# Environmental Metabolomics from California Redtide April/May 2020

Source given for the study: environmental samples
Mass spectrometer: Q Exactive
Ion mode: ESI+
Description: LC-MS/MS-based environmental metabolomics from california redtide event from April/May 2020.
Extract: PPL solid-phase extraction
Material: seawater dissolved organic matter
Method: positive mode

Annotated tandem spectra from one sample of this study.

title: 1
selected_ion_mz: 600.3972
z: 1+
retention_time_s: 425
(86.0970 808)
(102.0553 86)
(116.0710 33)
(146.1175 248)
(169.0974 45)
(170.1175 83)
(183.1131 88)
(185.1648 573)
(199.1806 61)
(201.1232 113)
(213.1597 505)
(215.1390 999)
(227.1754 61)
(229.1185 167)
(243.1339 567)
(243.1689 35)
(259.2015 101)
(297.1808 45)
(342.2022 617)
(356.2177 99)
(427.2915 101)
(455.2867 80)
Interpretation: C29H54N5O8+; most likely C29H53N5O8 as [M+H]+. No structure assigned. Estimated probability 0.99.
Peaks: 86.0970: C5H12N+ | 102.0553: C4H8NO2+ | 146.1175: C7H16NO2+ | 169.0974: C8H13N2O2+ | 170.1175: C9H16NO2+ | 183.1131: C9H15N2O2+ | 185.1648: C10H21N2O+ | 199.1806: C11H23N2O+ | 201.1232: C9H17N2O3+ | 213.1597: C11H21N2O2+ | 215.1390: C10H19N2O3+ | 227.1754: C12H23N2O2+ | 229.1185: C10H17N2O4+ | 243.1339: C11H19N2O4+ | 259.2015: C13H27N2O3+ | 297.1808: C15H25N2O4+ | 342.2022: C16H28N3O5+ | 356.2177: C17H30N3O5+ | 427.2915: C21H39N4O5+ | 455.2867: C22H39N4O6+

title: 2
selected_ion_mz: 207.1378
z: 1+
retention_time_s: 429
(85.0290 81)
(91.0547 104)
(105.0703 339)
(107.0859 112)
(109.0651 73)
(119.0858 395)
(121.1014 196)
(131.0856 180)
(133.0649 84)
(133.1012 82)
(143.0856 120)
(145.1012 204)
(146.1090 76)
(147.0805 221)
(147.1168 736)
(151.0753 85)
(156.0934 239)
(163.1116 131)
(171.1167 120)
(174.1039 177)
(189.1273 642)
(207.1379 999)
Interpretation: The ion is C13H19O2+. May be an in-source fragment. Estimated probability 1.00.
Peaks: 85.0290: C4H5O2+ | 91.0547: C7H7+ | 105.0703: C8H9+ | 107.0859: C8H11+ | 109.0651: C7H9O+ loss of C6H10O | 119.0858: C9H11+ loss of C4H8O2 | 121.1014: C9H13+ loss of C4H6O2 | 131.0856: C10H11+ loss of C3H8O2 | 133.0649: C9H9O+ loss of C4H10O | 133.1012: C10H13+ loss of C3H6O2 | 143.0856: C11H11+ loss of C2H8O2 | 145.1012: C11H13+ loss of C2H6O2 | 146.1090: C11H14+• | 147.0805: C10H11O+ loss of C3H8O | 147.1168: C11H15+ loss of C2H4O2 | 151.0753: C9H11O2+ loss of C4H8 | 156.0934: C12H12+• | 163.1116: C11H15O+ loss of C2H4O | 171.1167: C13H15+ loss of 2 H2O | 174.1039: C12H14O+• | 189.1273: C13H17O+ loss of H2O | 207.1379: C13H19O2+ precursor

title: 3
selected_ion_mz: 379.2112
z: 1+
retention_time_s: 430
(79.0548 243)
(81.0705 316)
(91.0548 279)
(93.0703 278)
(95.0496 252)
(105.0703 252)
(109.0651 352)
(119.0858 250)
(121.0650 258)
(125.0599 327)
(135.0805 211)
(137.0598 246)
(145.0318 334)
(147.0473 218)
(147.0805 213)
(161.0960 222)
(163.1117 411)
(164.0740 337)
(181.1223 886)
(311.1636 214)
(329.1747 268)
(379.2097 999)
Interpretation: The ion is C21H31O6+. Estimated probability 1.00.
Peaks: 79.0548: C6H7+ | 81.0705: C6H9+ | 91.0548: C7H7+ | 93.0703: C7H9+ | 95.0496: C6H7O+ | 105.0703: C8H9+ | 109.0651: C7H9O+ | 119.0858: C9H11+ | 121.0650: C8H9O+ | 125.0599: C7H9O2+ | 135.0805: C9H11O+ | 137.0598: C8H9O2+ | 147.0805: C10H11O+ | 161.0960: C11H13O+ | 163.1117: C11H15O+ | 181.1223: C11H17O2+ | 311.1636: C20H23O3+ loss of CH8O3 | 329.1747: C20H25O4+ loss of CH6O2 | 379.2097: C21H31O6+ precursor

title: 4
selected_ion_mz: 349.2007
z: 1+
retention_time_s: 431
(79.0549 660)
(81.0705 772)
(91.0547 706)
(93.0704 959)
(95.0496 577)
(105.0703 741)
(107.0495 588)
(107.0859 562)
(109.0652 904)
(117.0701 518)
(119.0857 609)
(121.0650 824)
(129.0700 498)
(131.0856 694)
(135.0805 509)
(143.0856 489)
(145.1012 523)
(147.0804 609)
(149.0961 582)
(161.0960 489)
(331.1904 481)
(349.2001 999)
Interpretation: C20H29O5+; most likely C20H28O5 as [M+H]+. No structure assigned. Estimated probability 0.77.
Peaks: 79.0549: C6H7+ | 81.0705: C6H9+ | 91.0547: C7H7+ | 93.0704: C7H9+ | 95.0496: C6H7O+ | 105.0703: C8H9+ | 107.0495: C7H7O+ | 107.0859: C8H11+ | 109.0652: C7H9O+ | 117.0701: C9H9+ | 119.0857: C9H11+ | 121.0650: C8H9O+ | 129.0700: C10H9+ | 131.0856: C10H11+ | 135.0805: C9H11O+ | 143.0856: C11H11+ | 145.1012: C11H13+ | 147.0804: C10H11O+ | 149.0961: C10H13O+ | 161.0960: C11H13O+ | 331.1904: C20H27O4+ loss of H2O | 349.2001: C20H29O5+ precursor

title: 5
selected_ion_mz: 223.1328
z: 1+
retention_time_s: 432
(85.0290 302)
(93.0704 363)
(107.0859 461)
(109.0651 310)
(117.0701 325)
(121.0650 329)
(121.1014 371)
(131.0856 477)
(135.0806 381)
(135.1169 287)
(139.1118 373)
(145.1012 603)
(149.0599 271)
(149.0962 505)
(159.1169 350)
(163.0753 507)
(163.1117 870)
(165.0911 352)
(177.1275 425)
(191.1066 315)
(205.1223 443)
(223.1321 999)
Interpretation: The ion is C13H19O3+. Estimated probability 1.00.
Peaks: 85.0290: C4H5O2+ | 93.0704: C7H9+ | 107.0859: C8H11+ | 109.0651: C7H9O+ | 117.0701: C9H9+ | 121.0650: C8H9O+ | 121.1014: C9H13+ | 131.0856: C10H11+ loss of C3H8O3 | 135.0806: C9H11O+ loss of C4H8O2 | 135.1169: C10H15+ loss of C3H4O3 | 139.1118: C9H15O+ loss of C4H4O2 | 145.1012: C11H13+ loss of C2H6O3 | 149.0599: C9H9O2+ loss of C4H10O | 149.0962: C10H13O+ loss of C3H6O2 | 159.1169: C12H15+ loss of CH2O2 + H2O | 163.0753: C10H11O2+ loss of C3H8O | 163.1117: C11H15O+ loss of C2H4O2 | 165.0911: C10H13O2+ loss of C3H6O | 177.1275: C12H17O+ loss of CH2O2 | 191.1066: C12H15O2+ loss of CH4O | 205.1223: C13H17O2+ loss of H2O | 223.1321: C13H19O3+ precursor

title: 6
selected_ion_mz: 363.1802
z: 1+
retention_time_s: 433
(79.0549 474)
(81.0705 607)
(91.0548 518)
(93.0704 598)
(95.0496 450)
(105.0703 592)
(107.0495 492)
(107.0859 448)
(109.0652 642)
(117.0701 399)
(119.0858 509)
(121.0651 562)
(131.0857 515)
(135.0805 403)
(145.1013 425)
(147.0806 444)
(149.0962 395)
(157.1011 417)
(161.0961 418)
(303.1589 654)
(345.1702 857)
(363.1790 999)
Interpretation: C20H27O6+; most likely C20H26O6 as [M+H]+. No structure assigned. Estimated probability 0.83.
Peaks: 79.0549: C6H7+ | 81.0705: C6H9+ | 91.0548: C7H7+ | 93.0704: C7H9+ | 95.0496: C6H7O+ | 105.0703: C8H9+ | 107.0495: C7H7O+ | 107.0859: C8H11+ | 109.0652: C7H9O+ | 117.0701: C9H9+ | 119.0858: C9H11+ | 121.0651: C8H9O+ | 131.0857: C10H11+ | 135.0805: C9H11O+ | 145.1013: C11H13+ | 147.0806: C10H11O+ | 149.0962: C10H13O+ | 157.1011: C12H13+ | 161.0961: C11H13O+ | 303.1589: C18H23O4+ loss of C2H4O2 | 345.1702: C20H25O5+ loss of H2O | 363.1790: C20H27O6+ precursor

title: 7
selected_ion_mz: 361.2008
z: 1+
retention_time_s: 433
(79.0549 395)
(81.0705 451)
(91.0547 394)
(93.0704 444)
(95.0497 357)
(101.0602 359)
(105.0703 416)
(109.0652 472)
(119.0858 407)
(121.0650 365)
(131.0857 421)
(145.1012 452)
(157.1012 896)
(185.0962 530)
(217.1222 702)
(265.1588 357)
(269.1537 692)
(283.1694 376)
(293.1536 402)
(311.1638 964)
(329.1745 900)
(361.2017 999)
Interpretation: The ion is C21H29O5+. Estimated probability 1.00.
Peaks: 79.0549: C6H7+ | 81.0705: C6H9+ | 91.0547: C7H7+ | 93.0704: C7H9+ | 95.0497: C6H7O+ | 101.0602: C5H9O2+ | 105.0703: C8H9+ | 109.0652: C7H9O+ | 119.0858: C9H11+ | 121.0650: C8H9O+ | 131.0857: C10H11+ | 145.1012: C11H13+ | 157.1012: C12H13+ | 185.0962: C13H13O+ | 217.1222: C14H17O2+ | 265.1588: C19H21O+ loss of C2H8O4 | 269.1537: C18H21O2+ loss of C3H8O3 | 283.1694: C19H23O2+ loss of C2H6O3 | 293.1536: C20H21O2+ loss of CH8O3 | 311.1638: C20H23O3+ loss of CH6O2 | 329.1745: C20H25O4+ loss of CH4O | 361.2017: C21H29O5+ precursor

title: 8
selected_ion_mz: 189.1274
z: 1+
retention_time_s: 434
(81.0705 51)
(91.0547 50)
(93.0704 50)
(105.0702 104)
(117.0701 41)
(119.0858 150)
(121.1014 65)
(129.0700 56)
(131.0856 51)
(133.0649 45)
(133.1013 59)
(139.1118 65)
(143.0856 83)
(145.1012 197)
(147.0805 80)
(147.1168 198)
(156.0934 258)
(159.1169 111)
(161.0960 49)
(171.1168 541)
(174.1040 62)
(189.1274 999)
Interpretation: The ion is C13H17O+. Estimated probability 1.00.
Peaks: 81.0705: C6H9+ | 91.0547: C7H7+ loss of C6H10O | 93.0704: C7H9+ loss of C6H8O | 105.0702: C8H9+ loss of C5H8O | 117.0701: C9H9+ loss of C4H8O | 119.0858: C9H11+ loss of C4H6O | 121.1014: C9H13+ loss of C4H4O | 129.0700: C10H9+ loss of C3H8O | 131.0856: C10H11+ loss of C3H6O | 133.0649: C9H9O+ loss of C4H8 | 133.1013: C10H13+ loss of C3H4O | 139.1118: C9H15O+ loss of C4H2 | 143.0856: C11H11+ loss of C2H6O | 145.1012: C11H13+ loss of C2H4O | 147.0805: C10H11O+ loss of C3H6 | 147.1168: C11H15+ loss of C2H2O | 156.0934: C12H12+• | 159.1169: C12H15+ loss of CH2O | 161.0960: C11H13O+ loss of C2H4 | 171.1168: C13H15+ loss of H2O | 174.1040: C12H14O+• | 189.1274: C13H17O+ precursor

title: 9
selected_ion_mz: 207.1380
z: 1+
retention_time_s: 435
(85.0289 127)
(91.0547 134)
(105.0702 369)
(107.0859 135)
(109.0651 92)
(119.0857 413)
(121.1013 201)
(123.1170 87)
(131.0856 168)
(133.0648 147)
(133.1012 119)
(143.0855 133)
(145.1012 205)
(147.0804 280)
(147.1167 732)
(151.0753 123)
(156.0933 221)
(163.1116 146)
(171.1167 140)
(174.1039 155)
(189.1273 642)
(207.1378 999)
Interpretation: C13H19O2+; most likely C13H18O2 as [M+H]+. No structure assigned. Estimated probability 0.77.
Peaks: 85.0289: C4H5O2+ | 91.0547: C7H7+ | 105.0702: C8H9+ | 107.0859: C8H11+ | 109.0651: C7H9O+ loss of C6H10O | 119.0857: C9H11+ loss of C4H8O2 | 121.1013: C9H13+ loss of C4H6O2 | 123.1170: C9H15+ loss of C4H4O2 | 131.0856: C10H11+ loss of C3H8O2 | 133.0648: C9H9O+ loss of C4H10O | 133.1012: C10H13+ loss of C3H6O2 | 143.0855: C11H11+ loss of C2H8O2 | 145.1012: C11H13+ loss of C2H6O2 | 147.0804: C10H11O+ loss of C3H8O | 147.1167: C11H15+ loss of C2H4O2 | 151.0753: C9H11O2+ loss of C4H8 | 156.0933: C12H12+• | 163.1116: C11H15O+ loss of C2H4O | 171.1167: C13H15+ loss of 2 H2O | 174.1039: C12H14O+• | 189.1273: C13H17O+ loss of H2O | 207.1378: C13H19O2+ precursor

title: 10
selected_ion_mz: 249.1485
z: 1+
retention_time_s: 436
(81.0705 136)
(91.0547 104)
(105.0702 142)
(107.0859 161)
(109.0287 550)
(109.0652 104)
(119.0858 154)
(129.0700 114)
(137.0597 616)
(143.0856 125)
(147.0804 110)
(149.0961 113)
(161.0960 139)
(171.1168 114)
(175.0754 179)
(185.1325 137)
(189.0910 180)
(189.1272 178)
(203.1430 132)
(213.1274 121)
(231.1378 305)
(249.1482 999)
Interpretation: The ion is C15H21O3+. Estimated probability 1.00.
Peaks: 81.0705: C6H9+ | 91.0547: C7H7+ | 105.0702: C8H9+ | 107.0859: C8H11+ | 109.0287: C6H5O2+ | 109.0652: C7H9O+ | 119.0858: C9H11+ | 129.0700: C10H9+ | 137.0597: C8H9O2+ | 143.0856: C11H11+ | 147.0804: C10H11O+ | 149.0961: C10H13O+ | 161.0960: C11H13O+ loss of C4H8O2 | 171.1168: C13H15+ loss of C2H6O3 | 175.0754: C11H11O2+ loss of C4H10O | 185.1325: C14H17+ loss of CH2O2 + H2O | 189.0910: C12H13O2+ loss of C3H8O | 189.1272: C13H17O+ loss of C2H4O2 | 203.1430: C14H19O+ loss of CH2O2 | 213.1274: C15H17O+ loss of 2 H2O | 231.1378: C15H19O2+ loss of H2O | 249.1482: C15H21O3+ precursor

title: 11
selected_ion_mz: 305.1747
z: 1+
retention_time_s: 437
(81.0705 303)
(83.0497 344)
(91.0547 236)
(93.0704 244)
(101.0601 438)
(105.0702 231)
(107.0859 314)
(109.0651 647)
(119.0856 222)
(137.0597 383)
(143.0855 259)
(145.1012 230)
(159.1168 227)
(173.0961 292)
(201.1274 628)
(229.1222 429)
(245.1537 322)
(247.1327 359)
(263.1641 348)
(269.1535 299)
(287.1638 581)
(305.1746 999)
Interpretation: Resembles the [M+H-2H2O]+ spectrum of Dihydroartemisinin (CC1CCC2C(C)C(O)OC3OC4(C)CCC1C32OO4, m/z 249.1485); the precursor differs by +C3H4O. Ion formula C18H25O4+. The scaffold is a hypothesis.
Peaks: 81.0705: C6H9+ | 83.0497: C5H7O+ | 91.0547: C7H7+ | 93.0704: C7H9+ | 105.0702: C8H9+ | 107.0859: C8H11+ | 109.0651: C7H9O+ | 119.0856: C9H11+ | 137.0597: C8H9O2+ | 143.0855: C11H11+ | 145.1012: C11H13+ | 173.0961: C12H13O+ | 201.1274: C14H17O+ | 229.1222: C15H17O2+ loss of C3H8O2 | 245.1537: C16H21O2+ loss of C2H4O2 | 247.1327: C15H19O3+ loss of C3H6O | 269.1535: C18H21O2+ loss of 2 H2O | 287.1638: C18H23O3+ loss of H2O | 305.1746: C18H25O4+ precursor

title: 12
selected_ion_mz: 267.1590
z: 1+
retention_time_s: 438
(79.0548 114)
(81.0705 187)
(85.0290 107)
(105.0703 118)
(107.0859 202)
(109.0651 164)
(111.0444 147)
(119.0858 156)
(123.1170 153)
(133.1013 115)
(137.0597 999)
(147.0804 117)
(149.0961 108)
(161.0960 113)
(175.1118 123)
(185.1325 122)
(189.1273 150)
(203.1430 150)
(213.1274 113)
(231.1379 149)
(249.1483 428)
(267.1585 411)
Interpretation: The ion is C15H23O4+. Estimated probability 1.00.
Peaks: 79.0548: C6H7+ | 81.0705: C6H9+ | 85.0290: C4H5O2+ | 105.0703: C8H9+ | 107.0859: C8H11+ | 109.0651: C7H9O+ | 111.0444: C6H7O2+ | 119.0858: C9H11+ | 123.1170: C9H15+ | 133.1013: C10H13+ | 137.0597: C8H9O2+ | 147.0804: C10H11O+ | 149.0961: C10H13O+ | 161.0960: C11H13O+ | 175.1118: C12H15O+ loss of C3H8O3 | 185.1325: C14H17+ loss of CH6O4 | 189.1273: C13H17O+ loss of C2H6O3 | 203.1430: C14H19O+ loss of CH2O2 + H2O | 213.1274: C15H17O+ loss of 3 H2O | 231.1379: C15H19O2+ loss of 2 H2O | 249.1483: C15H21O3+ loss of H2O | 267.1585: C15H23O4+ precursor

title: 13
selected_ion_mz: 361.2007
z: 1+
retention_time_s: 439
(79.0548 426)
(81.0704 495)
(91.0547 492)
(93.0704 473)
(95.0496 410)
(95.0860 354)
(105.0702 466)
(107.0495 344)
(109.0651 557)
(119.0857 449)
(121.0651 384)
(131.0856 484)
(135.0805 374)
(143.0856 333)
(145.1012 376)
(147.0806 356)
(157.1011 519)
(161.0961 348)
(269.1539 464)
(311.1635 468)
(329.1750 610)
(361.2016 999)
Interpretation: The ion is C21H29O5+. Estimated probability 1.00.
Peaks: 79.0548: C6H7+ | 81.0704: C6H9+ | 91.0547: C7H7+ | 93.0704: C7H9+ | 95.0496: C6H7O+ | 95.0860: C7H11+ | 105.0702: C8H9+ | 107.0495: C7H7O+ | 109.0651: C7H9O+ | 119.0857: C9H11+ | 121.0651: C8H9O+ | 131.0856: C10H11+ | 135.0805: C9H11O+ | 143.0856: C11H11+ | 145.1012: C11H13+ | 147.0806: C10H11O+ | 157.1011: C12H13+ | 161.0961: C11H13O+ | 269.1539: C18H21O2+ loss of C3H8O3 | 311.1635: C20H23O3+ loss of CH6O2 | 329.1750: C20H25O4+ loss of CH4O | 361.2016: C21H29O5+ precursor

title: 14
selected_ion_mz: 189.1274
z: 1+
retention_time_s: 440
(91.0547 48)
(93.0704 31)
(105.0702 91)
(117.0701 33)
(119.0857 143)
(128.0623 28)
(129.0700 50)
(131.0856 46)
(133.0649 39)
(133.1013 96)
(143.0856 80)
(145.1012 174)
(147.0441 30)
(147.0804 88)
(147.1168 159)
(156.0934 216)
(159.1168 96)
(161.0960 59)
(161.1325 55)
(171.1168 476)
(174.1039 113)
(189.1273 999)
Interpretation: The ion is C13H17O+. Estimated probability 1.00.
Peaks: 91.0547: C7H7+ loss of C6H10O | 93.0704: C7H9+ loss of C6H8O | 105.0702: C8H9+ loss of C5H8O | 117.0701: C9H9+ loss of C4H8O | 119.0857: C9H11+ loss of C4H6O | 129.0700: C10H9+ loss of C3H8O | 131.0856: C10H11+ loss of C3H6O | 133.0649: C9H9O+ loss of C4H8 | 133.1013: C10H13+ loss of C3H4O | 143.0856: C11H11+ loss of C2H6O | 145.1012: C11H13+ loss of C2H4O | 147.0804: C10H11O+ loss of C3H6 | 147.1168: C11H15+ loss of C2H2O | 156.0934: C12H12+• | 159.1168: C12H15+ loss of CH2O | 161.0960: C11H13O+ loss of C2H4 | 161.1325: C12H17+ loss of CO | 171.1168: C13H15+ loss of H2O | 174.1039: C12H14O+• | 189.1273: C13H17O+ precursor

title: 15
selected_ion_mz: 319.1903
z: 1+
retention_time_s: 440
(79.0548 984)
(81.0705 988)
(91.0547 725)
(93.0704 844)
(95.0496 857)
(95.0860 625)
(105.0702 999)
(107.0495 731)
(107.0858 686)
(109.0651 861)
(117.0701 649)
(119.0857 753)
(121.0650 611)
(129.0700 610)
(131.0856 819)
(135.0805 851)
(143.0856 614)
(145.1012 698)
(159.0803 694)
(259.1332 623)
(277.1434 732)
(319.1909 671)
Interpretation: The ion is C19H27O4+. Estimated probability 1.00.
Peaks: 79.0548: C6H7+ | 81.0705: C6H9+ | 91.0547: C7H7+ | 93.0704: C7H9+ | 95.0496: C6H7O+ | 95.0860: C7H11+ | 105.0702: C8H9+ | 107.0495: C7H7O+ | 107.0858: C8H11+ | 109.0651: C7H9O+ | 117.0701: C9H9+ | 119.0857: C9H11+ | 121.0650: C8H9O+ | 129.0700: C10H9+ | 131.0856: C10H11+ | 135.0805: C9H11O+ | 143.0856: C11H11+ | 145.1012: C11H13+ | 159.0803: C11H11O+ | 259.1332: C16H19O3+ loss of C3H8O | 277.1434: C16H21O4+ loss of C3H6 | 319.1909: C19H27O4+ precursor

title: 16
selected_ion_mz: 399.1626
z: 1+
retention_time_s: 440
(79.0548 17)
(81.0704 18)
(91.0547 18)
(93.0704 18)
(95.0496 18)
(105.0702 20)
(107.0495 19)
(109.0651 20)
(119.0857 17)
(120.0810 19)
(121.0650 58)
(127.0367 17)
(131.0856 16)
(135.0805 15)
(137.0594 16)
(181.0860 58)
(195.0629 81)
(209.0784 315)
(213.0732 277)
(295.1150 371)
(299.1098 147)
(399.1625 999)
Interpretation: C17H28NaO9+; most likely C17H28O9 as [M+Na]+. No structure assigned. Class: Carboxylic acids and derivatives. Estimated probability 0.99.
Structure candidates for C17H28O9 [M+Na]+, most likely first: 0.15 COC(=O)CC(C)OC(=O)CC(C)OC(=O)CC(C)OC(=O)CC(C)O (in silico) | 0.85 not listed
Peaks: 79.0548: C6H7+ | 81.0704: C6H9+ | 91.0547: C7H7+ | 93.0704: C7H9+ | 95.0496: C6H7O+ | 105.0702: C8H9+ | 107.0495: C7H7O+ | 109.0651: C7H9O+ | 119.0857: C9H11+ | 121.0650: C8H9O+ | 127.0367: C4H8NaO3+ | 131.0856: C10H11+ | 135.0805: C9H11O+ | 137.0594: C8H9O2+ | 181.0860: C10H13O3+ | 195.0629: C8H12NaO4+ | 209.0784: C9H14NaO4+ | 213.0732: C8H14NaO5+ | 295.1150: C13H20NaO6+ | 299.1098: C12H20NaO7+ | 399.1625: C17H28NaO9+ precursor

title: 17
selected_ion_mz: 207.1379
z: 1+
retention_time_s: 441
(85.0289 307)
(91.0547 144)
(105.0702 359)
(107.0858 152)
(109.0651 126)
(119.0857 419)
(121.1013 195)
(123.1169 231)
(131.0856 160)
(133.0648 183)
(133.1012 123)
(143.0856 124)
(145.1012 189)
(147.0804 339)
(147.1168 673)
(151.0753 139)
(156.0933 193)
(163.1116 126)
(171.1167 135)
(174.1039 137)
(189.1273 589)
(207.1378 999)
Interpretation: C13H19O2+; most likely C13H18O2 as [M+H]+. No structure assigned. Estimated probability 0.77.
Peaks: 85.0289: C4H5O2+ | 91.0547: C7H7+ | 105.0702: C8H9+ | 107.0858: C8H11+ | 109.0651: C7H9O+ loss of C6H10O | 119.0857: C9H11+ loss of C4H8O2 | 121.1013: C9H13+ loss of C4H6O2 | 123.1169: C9H15+ loss of C4H4O2 | 131.0856: C10H11+ loss of C3H8O2 | 133.0648: C9H9O+ loss of C4H10O | 133.1012: C10H13+ loss of C3H6O2 | 143.0856: C11H11+ loss of C2H8O2 | 145.1012: C11H13+ loss of C2H6O2 | 147.0804: C10H11O+ loss of C3H8O | 147.1168: C11H15+ loss of C2H4O2 | 151.0753: C9H11O2+ loss of C4H8 | 156.0933: C12H12+• | 163.1116: C11H15O+ loss of C2H4O | 171.1167: C13H15+ loss of 2 H2O | 174.1039: C12H14O+• | 189.1273: C13H17O+ loss of H2O | 207.1378: C13H19O2+ precursor

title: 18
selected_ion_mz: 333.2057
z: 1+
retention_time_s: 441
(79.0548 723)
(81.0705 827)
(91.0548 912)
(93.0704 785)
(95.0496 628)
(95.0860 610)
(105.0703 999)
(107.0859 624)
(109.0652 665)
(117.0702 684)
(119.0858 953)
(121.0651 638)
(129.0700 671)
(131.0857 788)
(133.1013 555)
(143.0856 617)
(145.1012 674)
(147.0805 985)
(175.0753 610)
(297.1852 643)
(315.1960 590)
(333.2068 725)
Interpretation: The ion is C20H29O4+. Estimated probability 1.00.
Peaks: 79.0548: C6H7+ | 81.0705: C6H9+ | 91.0548: C7H7+ | 93.0704: C7H9+ | 95.0496: C6H7O+ | 95.0860: C7H11+ | 105.0703: C8H9+ | 107.0859: C8H11+ | 109.0652: C7H9O+ | 117.0702: C9H9+ | 119.0858: C9H11+ | 121.0651: C8H9O+ | 129.0700: C10H9+ | 131.0857: C10H11+ | 133.1013: C10H13+ | 143.0856: C11H11+ | 145.1012: C11H13+ | 147.0805: C10H11O+ | 175.0753: C11H11O2+ | 297.1852: C20H25O2+ loss of 2 H2O | 315.1960: C20H27O3+ loss of H2O | 333.2068: C20H29O4+ precursor

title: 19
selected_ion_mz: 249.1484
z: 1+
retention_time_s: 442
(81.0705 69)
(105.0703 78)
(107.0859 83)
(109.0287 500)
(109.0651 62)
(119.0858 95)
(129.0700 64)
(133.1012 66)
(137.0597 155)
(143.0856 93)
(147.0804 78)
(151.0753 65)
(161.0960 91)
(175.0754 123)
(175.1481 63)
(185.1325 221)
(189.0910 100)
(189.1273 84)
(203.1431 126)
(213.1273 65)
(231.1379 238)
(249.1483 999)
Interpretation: The ion is C15H21O3+. Estimated probability 1.00.
Peaks: 81.0705: C6H9+ | 105.0703: C8H9+ | 107.0859: C8H11+ | 109.0287: C6H5O2+ | 109.0651: C7H9O+ | 119.0858: C9H11+ | 129.0700: C10H9+ | 133.1012: C10H13+ | 137.0597: C8H9O2+ | 143.0856: C11H11+ | 147.0804: C10H11O+ | 151.0753: C9H11O2+ loss of C6H10O | 161.0960: C11H13O+ loss of C4H8O2 | 175.0754: C11H11O2+ loss of C4H10O | 175.1481: C13H19+ loss of C2H2O3 | 185.1325: C14H17+ loss of CH2O2 + H2O | 189.0910: C12H13O2+ loss of C3H8O | 189.1273: C13H17O+ loss of C2H4O2 | 203.1431: C14H19O+ loss of CH2O2 | 213.1273: C15H17O+ loss of 2 H2O | 231.1379: C15H19O2+ loss of H2O | 249.1483: C15H21O3+ precursor

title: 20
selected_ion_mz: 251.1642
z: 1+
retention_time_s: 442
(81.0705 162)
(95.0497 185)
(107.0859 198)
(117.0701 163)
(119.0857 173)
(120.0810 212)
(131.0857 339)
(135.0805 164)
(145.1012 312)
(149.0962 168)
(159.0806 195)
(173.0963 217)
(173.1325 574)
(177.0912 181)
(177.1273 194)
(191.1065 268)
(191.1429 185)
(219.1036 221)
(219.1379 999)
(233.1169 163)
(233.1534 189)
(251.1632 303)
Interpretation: Best formula C15H22O3 as [M+H]+; not identified further.
Peaks: 81.0705: C6H9+ | 95.0497: C6H7O+ | 107.0859: C8H11+ | 117.0701: C9H9+ | 119.0857: C9H11+ | 131.0857: C10H11+ | 135.0805: C9H11O+ | 145.1012: C11H13+ | 149.0962: C10H13O+ | 173.0963: C12H13O+ loss of C3H10O2 | 173.1325: C13H17+ loss of C2H6O3 | 177.0912: C11H13O2+ loss of C4H10O | 177.1273: C12H17O+ loss of C3H6O2 | 191.1065: C12H15O2+ loss of C3H8O | 191.1429: C13H19O+ loss of C2H4O2 | 219.1379: C14H19O2+ loss of CH4O | 233.1534: C15H21O2+ loss of H2O | 251.1632: C15H23O3+ precursor

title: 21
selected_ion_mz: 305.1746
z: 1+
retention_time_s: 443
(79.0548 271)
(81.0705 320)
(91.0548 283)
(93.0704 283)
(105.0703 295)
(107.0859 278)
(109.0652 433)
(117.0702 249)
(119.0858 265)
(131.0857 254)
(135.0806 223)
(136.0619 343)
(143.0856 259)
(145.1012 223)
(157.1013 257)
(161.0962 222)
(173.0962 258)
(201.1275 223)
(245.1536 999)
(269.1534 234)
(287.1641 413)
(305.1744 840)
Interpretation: Level 3: related to the [M+H-2H2O]+ ion of Dihydroartemisinin, CC1CCC2C(C)C(O)OC3OC4(C)CCC1C32OO4, with +C3H4O (+56.0262 Da). Ion formula C18H25O4+. The formula is firmer than the structure.
Peaks: 79.0548: C6H7+ | 81.0705: C6H9+ | 91.0548: C7H7+ | 93.0704: C7H9+ | 105.0703: C8H9+ | 107.0859: C8H11+ | 109.0652: C7H9O+ | 117.0702: C9H9+ | 119.0858: C9H11+ | 131.0857: C10H11+ | 135.0806: C9H11O+ | 143.0856: C11H11+ | 145.1012: C11H13+ | 157.1013: C12H13+ | 161.0962: C11H13O+ | 173.0962: C12H13O+ | 201.1275: C14H17O+ | 245.1536: C16H21O2+ loss of C2H4O2 | 269.1534: C18H21O2+ loss of 2 H2O | 287.1641: C18H23O3+ loss of H2O | 305.1744: C18H25O4+ precursor

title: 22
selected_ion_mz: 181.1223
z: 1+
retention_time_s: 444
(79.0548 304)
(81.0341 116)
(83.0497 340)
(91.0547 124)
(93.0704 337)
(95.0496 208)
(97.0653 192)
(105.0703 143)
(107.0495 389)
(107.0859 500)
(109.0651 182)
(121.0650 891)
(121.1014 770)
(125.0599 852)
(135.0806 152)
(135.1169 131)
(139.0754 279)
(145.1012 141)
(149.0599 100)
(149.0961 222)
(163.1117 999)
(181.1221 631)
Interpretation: The ion is C11H17O2+. Estimated probability 1.00.
Peaks: 79.0548: C6H7+ | 81.0341: C5H5O+ | 83.0497: C5H7O+ loss of C6H10O | 91.0547: C7H7+ loss of C4H10O2 | 93.0704: C7H9+ loss of C4H8O2 | 95.0496: C6H7O+ loss of C5H10O | 97.0653: C6H9O+ loss of C5H8O | 105.0703: C8H9+ loss of C3H8O2 | 107.0495: C7H7O+ loss of C4H10O | 107.0859: C8H11+ loss of C3H6O2 | 109.0651: C7H9O+ loss of C4H8O | 121.0650: C8H9O+ loss of C3H8O | 121.1014: C9H13+ loss of C2H4O2 | 125.0599: C7H9O2+ loss of C4H8 | 135.0806: C9H11O+ loss of C2H6O | 135.1169: C10H15+ loss of CH2O2 | 139.0754: C8H11O2+ loss of C3H6 | 145.1012: C11H13+ loss of 2 H2O | 149.0961: C10H13O+ loss of CH4O | 163.1117: C11H15O+ loss of H2O | 181.1221: C11H17O2+ precursor

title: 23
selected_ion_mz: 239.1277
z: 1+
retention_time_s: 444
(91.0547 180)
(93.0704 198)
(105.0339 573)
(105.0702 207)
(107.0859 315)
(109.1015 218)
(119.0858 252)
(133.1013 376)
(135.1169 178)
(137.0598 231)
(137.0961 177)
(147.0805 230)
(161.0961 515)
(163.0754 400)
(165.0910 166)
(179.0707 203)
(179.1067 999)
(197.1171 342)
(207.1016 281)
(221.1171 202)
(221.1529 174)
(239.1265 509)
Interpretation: Unassigned.

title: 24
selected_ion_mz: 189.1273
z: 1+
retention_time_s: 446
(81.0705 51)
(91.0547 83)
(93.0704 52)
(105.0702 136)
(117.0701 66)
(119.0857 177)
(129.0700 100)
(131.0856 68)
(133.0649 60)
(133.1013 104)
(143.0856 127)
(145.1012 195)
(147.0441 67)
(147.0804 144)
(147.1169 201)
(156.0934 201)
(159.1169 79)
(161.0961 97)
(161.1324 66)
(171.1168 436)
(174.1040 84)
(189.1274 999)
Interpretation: The ion is C13H17O+. Estimated probability 1.00.
Peaks: 81.0705: C6H9+ | 91.0547: C7H7+ loss of C6H10O | 93.0704: C7H9+ loss of C6H8O | 105.0702: C8H9+ loss of C5H8O | 117.0701: C9H9+ loss of C4H8O | 119.0857: C9H11+ loss of C4H6O | 129.0700: C10H9+ loss of C3H8O | 131.0856: C10H11+ loss of C3H6O | 133.0649: C9H9O+ loss of C4H8 | 133.1013: C10H13+ loss of C3H4O | 143.0856: C11H11+ loss of C2H6O | 145.1012: C11H13+ loss of C2H4O | 147.0804: C10H11O+ loss of C3H6 | 147.1169: C11H15+ loss of C2H2O | 156.0934: C12H12+• | 159.1169: C12H15+ loss of CH2O | 161.0961: C11H13O+ loss of C2H4 | 161.1324: C12H17+ loss of CO | 171.1168: C13H15+ loss of H2O | 174.1040: C12H14O+• | 189.1274: C13H17O+ precursor

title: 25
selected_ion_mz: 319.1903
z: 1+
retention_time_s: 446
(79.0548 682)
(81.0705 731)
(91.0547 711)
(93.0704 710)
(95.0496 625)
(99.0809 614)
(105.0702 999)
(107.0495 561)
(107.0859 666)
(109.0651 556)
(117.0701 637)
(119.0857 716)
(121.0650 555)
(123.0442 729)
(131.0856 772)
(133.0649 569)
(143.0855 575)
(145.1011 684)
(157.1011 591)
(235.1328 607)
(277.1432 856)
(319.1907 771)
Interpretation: The ion is C19H27O4+. Estimated probability 1.00.
Peaks: 79.0548: C6H7+ | 81.0705: C6H9+ | 91.0547: C7H7+ | 93.0704: C7H9+ | 95.0496: C6H7O+ | 99.0809: C6H11O+ | 105.0702: C8H9+ | 107.0495: C7H7O+ | 107.0859: C8H11+ | 109.0651: C7H9O+ | 117.0701: C9H9+ | 119.0857: C9H11+ | 121.0650: C8H9O+ | 123.0442: C7H7O2+ | 131.0856: C10H11+ | 133.0649: C9H9O+ | 143.0855: C11H11+ | 145.1011: C11H13+ | 157.1011: C12H13+ | 235.1328: C14H19O3+ loss of C5H8O | 277.1432: C16H21O4+ loss of C3H6 | 319.1907: C19H27O4+ precursor
